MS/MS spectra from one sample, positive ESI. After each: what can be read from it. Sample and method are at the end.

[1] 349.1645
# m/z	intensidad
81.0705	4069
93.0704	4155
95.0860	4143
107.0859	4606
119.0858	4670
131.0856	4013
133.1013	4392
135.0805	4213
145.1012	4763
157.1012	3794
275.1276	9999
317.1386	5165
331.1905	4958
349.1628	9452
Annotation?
The ion is C19H25O6+. tR 530 s.
Structure candidates for C19H26O7 [M+H-H2O]+, most likely first: Diacetoxyscirpenol, CC(=O)OCC12CCC(C)=CC1OC1C(O)C(OC(C)=O)C2(C)C12CO2: 0.12 | not listed: 0.88

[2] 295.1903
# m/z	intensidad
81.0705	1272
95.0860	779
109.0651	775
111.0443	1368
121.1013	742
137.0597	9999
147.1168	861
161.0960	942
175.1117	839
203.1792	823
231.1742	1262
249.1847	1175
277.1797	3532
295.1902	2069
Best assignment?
The ion is C17H27O4+. tR 526 s.

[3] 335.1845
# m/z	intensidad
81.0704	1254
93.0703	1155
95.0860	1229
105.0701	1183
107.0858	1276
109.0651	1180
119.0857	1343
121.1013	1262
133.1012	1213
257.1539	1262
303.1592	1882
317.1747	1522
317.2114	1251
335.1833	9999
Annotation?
No annotation. tR 529 s.

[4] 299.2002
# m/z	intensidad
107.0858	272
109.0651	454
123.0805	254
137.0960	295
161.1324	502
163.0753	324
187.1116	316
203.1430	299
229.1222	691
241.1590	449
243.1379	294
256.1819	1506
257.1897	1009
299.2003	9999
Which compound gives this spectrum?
The ion is C20H27O2+. tR 522 s.

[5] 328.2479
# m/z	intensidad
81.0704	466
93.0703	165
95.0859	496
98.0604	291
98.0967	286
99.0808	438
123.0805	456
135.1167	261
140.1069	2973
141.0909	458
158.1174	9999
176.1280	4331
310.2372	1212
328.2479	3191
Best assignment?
[M+H]+ of C18H33NO4; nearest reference CC(C)CC1NC(=O)CCCCCCCC(C)OC(=O)CC1O, or a close isomer. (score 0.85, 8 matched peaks). tR 530 s.

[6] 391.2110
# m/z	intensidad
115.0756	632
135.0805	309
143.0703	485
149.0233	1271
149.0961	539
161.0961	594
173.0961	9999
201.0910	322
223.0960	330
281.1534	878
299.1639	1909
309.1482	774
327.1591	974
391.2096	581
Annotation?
The ion is C22H31O6+. tR 525 s.

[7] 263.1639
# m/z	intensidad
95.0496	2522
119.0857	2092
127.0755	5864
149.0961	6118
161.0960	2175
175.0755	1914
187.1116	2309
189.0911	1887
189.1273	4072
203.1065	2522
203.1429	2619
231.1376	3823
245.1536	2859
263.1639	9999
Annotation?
Likely formula C16H22O3 ([M+H]+, ion C16H23O3+). tR 524 s.

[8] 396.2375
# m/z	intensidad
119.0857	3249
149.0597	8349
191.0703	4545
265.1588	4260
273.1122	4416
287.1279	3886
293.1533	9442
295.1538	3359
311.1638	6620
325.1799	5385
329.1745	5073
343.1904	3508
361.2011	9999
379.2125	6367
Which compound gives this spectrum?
Likely formula C21H30O6 ([M+NH4]+, ion C21H34NO6+). tR 522 s.

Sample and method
Source given for the study: environmental samples
Acquired on: Q Exactive
Method: positive mode
Material: seawater dissolved organic matter
Extract: PPL solid-phase extraction
Dataset: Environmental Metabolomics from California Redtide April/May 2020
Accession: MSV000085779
